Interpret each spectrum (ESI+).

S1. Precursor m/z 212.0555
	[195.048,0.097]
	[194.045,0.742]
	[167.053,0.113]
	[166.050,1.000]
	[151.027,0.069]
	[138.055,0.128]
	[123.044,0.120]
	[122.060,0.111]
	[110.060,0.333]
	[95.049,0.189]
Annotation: Ion formula C9H10NO5+; adduct and structure open. Likely class: Benzoxazines. It comes off at 2.1 min.
Peak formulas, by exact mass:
- 95.049: C6H7O+
- 110.060: C6H8NO+
- 122.060: C7H8NO+
- 123.044: C7H7O2+
- 138.055: C7H8NO2+
- 166.050: C8H8NO3+
- 194.045: C9H8NO4+

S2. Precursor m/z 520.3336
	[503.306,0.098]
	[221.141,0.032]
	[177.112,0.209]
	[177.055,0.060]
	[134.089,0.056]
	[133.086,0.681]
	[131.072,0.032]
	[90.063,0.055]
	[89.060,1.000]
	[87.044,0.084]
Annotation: [M+NH4]+, C22H46O12, OCCOCCOCCOCCOCCOCCOCCOCCOCCOCCOCCO, undecaethylene glycol [level 2]. Belongs to Organic oxygen compounds / Organooxygen compounds. It comes off at 2.3 min.
Peak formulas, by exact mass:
- 87.044: C4H7O2+
- 89.060: C4H9O2+
- 133.086: C6H13O3+
- 177.112: C8H17O4+
- 503.306: C22H47O12+

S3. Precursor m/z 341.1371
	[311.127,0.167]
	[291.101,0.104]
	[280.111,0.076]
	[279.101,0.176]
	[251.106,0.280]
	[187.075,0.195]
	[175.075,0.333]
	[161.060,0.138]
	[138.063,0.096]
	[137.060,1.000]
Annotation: Ion formula C20H21O5+; adduct and structure open. It comes off at 2.6 min.
Chance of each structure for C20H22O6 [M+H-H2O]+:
- Dehydrodiconiferyl alcohol, COc1cc(C2Oc3c(OC)cc(C=CCO)cc3C2CO)ccc1O, p=0.09
- COc1cc(C2Oc3cc(C=CCO)cc(OC)c3C2CO)ccc1O, p=0.03
- not listed, p=0.88
Peak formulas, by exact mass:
- 137.060: C8H9O2+
- 161.060: C10H9O2+
- 175.075: C11H11O2+
- 187.075: C12H11O2+
- 251.106: C17H15O2+
- 279.101: C18H15O3+
- 291.101: C19H15O3+
- 311.127: C19H19O4+

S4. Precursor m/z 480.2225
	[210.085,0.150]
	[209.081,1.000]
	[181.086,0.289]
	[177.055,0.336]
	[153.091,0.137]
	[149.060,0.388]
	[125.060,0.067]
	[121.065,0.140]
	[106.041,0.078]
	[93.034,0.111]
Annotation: Likely formula C24H30O9 ([M+NH4]+, ion C24H34NO9+). It comes off at 2.4 min.
Peak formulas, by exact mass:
- 93.034: C6H5O+
- 121.065: C8H9O+
- 125.060: C7H9O2+
- 149.060: C9H9O2+
- 153.091: C9H13O2+
- 177.055: C10H9O3+
- 181.086: C10H13O3+
- 209.081: C11H13O4+

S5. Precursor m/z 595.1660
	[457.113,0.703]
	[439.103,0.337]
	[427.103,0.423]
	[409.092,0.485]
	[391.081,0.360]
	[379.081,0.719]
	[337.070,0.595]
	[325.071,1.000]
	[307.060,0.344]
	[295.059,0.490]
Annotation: Neutral formula C27H30O15 ([M+H]+); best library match Vicenin 2, SMILES O=c1cc(-c2ccc(O)cc2)oc2c(C3OC(CO)C(O)C(O)C3O)c(O)c(C3OC(CO)C(O)C(O)C3O)c(O)c12. Could also be 5,7-dihydroxy-3-(4-hydroxyphenyl)-6,8-bis[3,4,5-trihydroxy-6-(hydroxymethyl)oxan-2-yl]chromen-4-one (O=c1c(-c2ccc(O)cc2)coc2c(C3OC(CO)C(O)C(O)C3O)c(O)c(C3OC(CO)C(O)C(O)C3O)c(O)c12). Compound class: Flavonoids. It comes off at 2.1 min.
Peak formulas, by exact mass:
- 295.059: C17H11O5+
- 307.060: C18H11O5+
- 325.071: C18H13O6+
- 337.070: C19H13O6+
- 427.103: C22H19O9+
- 457.113: C23H21O10+

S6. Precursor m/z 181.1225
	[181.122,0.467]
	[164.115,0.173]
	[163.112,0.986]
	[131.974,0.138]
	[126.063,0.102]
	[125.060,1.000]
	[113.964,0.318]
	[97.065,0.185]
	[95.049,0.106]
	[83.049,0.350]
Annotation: Ion formula C11H17O2+; adduct and structure open. It comes off at 2.2 min.
Peak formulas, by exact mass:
- 83.049: C5H7O+
- 95.049: C6H7O+
- 97.065: C6H9O+
- 125.060: C7H9O2+
- 163.112: C11H15O+
- 181.122: precursor

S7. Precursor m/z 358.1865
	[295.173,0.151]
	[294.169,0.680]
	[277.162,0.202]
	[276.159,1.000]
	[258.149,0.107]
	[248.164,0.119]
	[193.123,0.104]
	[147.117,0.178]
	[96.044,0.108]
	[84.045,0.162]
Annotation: Ion formula C17H28NO7+; adduct and structure open. Likely class: Carboxylic acids and derivatives. It comes off at 2.5 min.
Peak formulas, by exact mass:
- 84.045: C4H6NO+
- 96.044: C5H6NO+
- 147.117: C11H15+
- 193.123: C12H17O2+
- 248.164: C15H22NO2+
- 258.149: C16H20NO2+
- 276.159: C16H22NO3+
- 294.169: C16H24NO4+

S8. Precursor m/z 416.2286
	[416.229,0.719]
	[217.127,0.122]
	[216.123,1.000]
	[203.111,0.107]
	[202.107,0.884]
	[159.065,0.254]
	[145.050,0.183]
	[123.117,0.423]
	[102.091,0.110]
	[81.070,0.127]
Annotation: Likely formula C20H33NO8 ([M+H]+, ion C20H34NO8+). It comes off at 2.2 min.
Peak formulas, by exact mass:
- 81.070: C6H9+
- 102.091: C5H12NO+
- 123.117: C9H15+
- 145.050: C6H9O4+
- 159.065: C7H11O4+
- 202.107: C9H16NO4+
- 216.123: C10H18NO4+
- 416.229: precursor

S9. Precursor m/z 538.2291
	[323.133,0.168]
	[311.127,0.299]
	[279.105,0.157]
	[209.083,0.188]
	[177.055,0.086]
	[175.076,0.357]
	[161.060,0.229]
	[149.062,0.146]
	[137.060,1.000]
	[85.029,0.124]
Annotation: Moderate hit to Dehydrodiconiferyl alcohol 4-O-beta-D-glucopyranoside, COc1cc(C2Oc3c(OC)cc(C=CCO)cc3C2CO)ccc1OC1OC(CO)C(O)C(O)C1O; C26H32O11 as [M+NH4]+. The formula is firmer than the structure. Compound class: Phenylpropanoids and polyketides / 2-arylbenzofuran flavonoids. It comes off at 2.5 min.
Peak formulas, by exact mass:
- 85.029: C4H5O2+
- 137.060: C8H9O2+
- 161.060: C10H9O2+
- 175.076: C11H11O2+
- 279.105: C21H13N+•
- 311.127: C19H19O4+
- 323.133: C13H23O9+

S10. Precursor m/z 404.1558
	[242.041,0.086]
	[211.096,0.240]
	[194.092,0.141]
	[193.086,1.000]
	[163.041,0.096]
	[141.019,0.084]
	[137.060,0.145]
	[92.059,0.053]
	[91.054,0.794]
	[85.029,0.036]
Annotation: Likely formula C17H22O10 ([M+NH4]+, ion C17H26NO10+). Likely class: Organooxygen compounds. It comes off at 2.2 min.
Chance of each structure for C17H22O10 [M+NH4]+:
- O=C(Cc1ccccc1)OCC(CO)OC1OC(C(=O)O)C(O)C(O)C1O (in silico), p=0.07
- O=C(Cc1ccccc1)OCC(O)COC1OC(C(=O)O)C(O)C(O)C1O (in silico), p=0.04
- not listed, p=0.89
Peak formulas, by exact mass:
- 91.054: C7H7+
- 137.060: C8H9O2+
- 141.019: C6H5O4+
- 193.086: C11H13O3+
- 211.096: C11H15O4+

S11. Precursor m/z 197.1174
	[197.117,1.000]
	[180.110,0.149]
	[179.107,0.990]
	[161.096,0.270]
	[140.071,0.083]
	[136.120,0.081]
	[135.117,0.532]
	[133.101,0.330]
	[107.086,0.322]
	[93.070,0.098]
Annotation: Loliolide, C11H16O3, [M+H]+, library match (level 2). SMILES C1=C2C(C)(C)CC(O)CC2(C)OC1=O Regioisomers cannot be ruled out by MS2. Class: Organoheterocyclic compounds > Benzofurans. It comes off at 2.5 min.
Peak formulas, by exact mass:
- 93.070: C7H9+
- 107.086: C8H11+
- 133.101: C10H13+
- 135.117: C10H15+
- 161.096: C11H13O+
- 179.107: C11H15O2+
- 197.117: precursor

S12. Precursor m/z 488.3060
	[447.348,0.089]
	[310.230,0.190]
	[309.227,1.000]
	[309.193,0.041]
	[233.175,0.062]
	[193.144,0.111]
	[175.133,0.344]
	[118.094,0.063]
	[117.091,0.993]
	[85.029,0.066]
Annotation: Likely formula C21H42O11 ([M+NH4]+, ion C21H46NO11+). It comes off at 2.5 min.
Chance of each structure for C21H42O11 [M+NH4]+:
- CC(O)COC(C)COC(C)COC(C)COC(C)COC1OC(CO)C(O)C(O)C1O (in silico), p=0.07
- CC(CO)OCC(C)OCC(C)OCC(C)OCC(C)OC1OC(CO)C(O)C(O)C1O (in silico), p=0.06
- not listed, p=0.87
Peak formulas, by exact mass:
- 85.029: C4H5O2+
- 117.091: C6H13O2+
- 175.133: C9H19O3+
- 193.144: C9H21O4+
- 233.175: C12H25O4+
- 309.227: C15H33O6+

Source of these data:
Organism: Zea mays
Acquired on: Q-Exactive
Preparation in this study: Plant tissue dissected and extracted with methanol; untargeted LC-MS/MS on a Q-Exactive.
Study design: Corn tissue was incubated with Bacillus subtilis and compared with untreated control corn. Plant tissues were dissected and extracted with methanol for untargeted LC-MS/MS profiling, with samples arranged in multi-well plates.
Extract: methanol
Treatment: untreated control
Material: corn plant tissue
Title: Corn-Bacillus Interaction V
Repository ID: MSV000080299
